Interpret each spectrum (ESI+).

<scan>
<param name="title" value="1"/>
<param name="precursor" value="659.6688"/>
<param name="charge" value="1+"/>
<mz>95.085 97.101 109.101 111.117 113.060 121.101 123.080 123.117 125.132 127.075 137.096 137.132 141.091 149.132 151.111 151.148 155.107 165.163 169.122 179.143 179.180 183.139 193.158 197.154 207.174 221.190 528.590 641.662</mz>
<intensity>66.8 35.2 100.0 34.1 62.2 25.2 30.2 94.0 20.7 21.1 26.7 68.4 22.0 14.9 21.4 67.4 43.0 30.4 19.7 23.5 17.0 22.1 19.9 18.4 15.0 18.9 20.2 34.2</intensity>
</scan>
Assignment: Formula only (level 4): ion C45H87O2+; adduct uncertain. Retention time: 68.1 min.
Peak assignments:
  221.190: C15H25O+
  207.174: C14H23O+
  197.154: C12H21O2+
  193.158: C13H21O+
  183.139: C11H19O2+
  179.180: C13H23+
  179.143: C12H19O+
  169.122: C10H17O2+
  165.163: C12H21+
  155.107: C9H15O2+
  151.148: C11H19+
  151.111: C10H15O+
  149.132: C11H17+
  141.091: C8H13O2+
  137.132: C10H17+
  137.096: C9H13O+
  127.075: C7H11O2+
  125.132: C9H17+
  123.117: C9H15+
  123.080: C8H11O+
  121.101: C9H13+
  113.060: C6H9O2+
  111.117: C8H15+
  109.101: C8H13+
  97.101: C7H13+
  95.085: C7H11+

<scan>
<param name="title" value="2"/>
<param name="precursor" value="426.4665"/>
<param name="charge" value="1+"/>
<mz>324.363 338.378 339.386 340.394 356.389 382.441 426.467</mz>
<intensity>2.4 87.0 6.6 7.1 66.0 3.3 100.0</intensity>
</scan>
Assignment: The ion is C28H60NO+. Likely class: Organonitrogen compounds. Retention time: 68.5 min.
Peak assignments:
  426.467: precursor
  356.389: C23H50NO+
  340.394: C23H50N+
  338.378: C23H48N+

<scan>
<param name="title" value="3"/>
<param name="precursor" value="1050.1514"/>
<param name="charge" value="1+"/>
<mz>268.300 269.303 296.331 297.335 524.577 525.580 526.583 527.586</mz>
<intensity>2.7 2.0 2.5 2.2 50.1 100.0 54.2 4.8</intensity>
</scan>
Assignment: Unassigned. Retention time: 67.9 min.

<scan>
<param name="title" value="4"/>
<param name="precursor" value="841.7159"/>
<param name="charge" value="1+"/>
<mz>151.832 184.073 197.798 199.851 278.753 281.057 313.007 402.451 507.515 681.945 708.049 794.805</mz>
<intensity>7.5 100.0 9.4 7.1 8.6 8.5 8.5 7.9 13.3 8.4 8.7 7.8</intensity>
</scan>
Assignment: Lipid: SM 44:2;O2 (C49H97N2O6P, [M+H]+). Only the total of carbons and double bonds is known. Retention time: 68.9 min.
Peak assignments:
  507.515: C34H67O2+
  184.073: C5H15NO4P+

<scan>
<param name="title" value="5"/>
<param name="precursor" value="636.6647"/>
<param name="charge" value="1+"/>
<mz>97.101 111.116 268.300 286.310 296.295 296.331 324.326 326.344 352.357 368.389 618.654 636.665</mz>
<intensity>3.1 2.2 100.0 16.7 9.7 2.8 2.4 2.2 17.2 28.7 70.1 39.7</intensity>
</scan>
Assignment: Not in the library, but it fragments like Cer 42:0;O2 offset by -15.9949 = -O. Likely C42H85NO2, observed as [M+H]+. The scaffold is a hypothesis. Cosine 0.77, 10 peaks. Retention time: 67.2 min.
Peak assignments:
  636.665: precursor
  618.654: C42H84NO+
  368.389: C24H50NO+
  296.331: C20H42N+
  286.310: C18H40NO+
  268.300: C18H38N+
  111.116: C8H15+
  97.101: C7H13+

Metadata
Sample origin: Homo sapiens
Acquired on: LTQ Orbitrap Velos
Run details: material: primary lung fibroblasts; method: lipidomics LC-MS/MS, positive mode, HSS T3, LTQ Orbitrap Velos; time: 0 h; treatment: icMERS-CoV infection
Title: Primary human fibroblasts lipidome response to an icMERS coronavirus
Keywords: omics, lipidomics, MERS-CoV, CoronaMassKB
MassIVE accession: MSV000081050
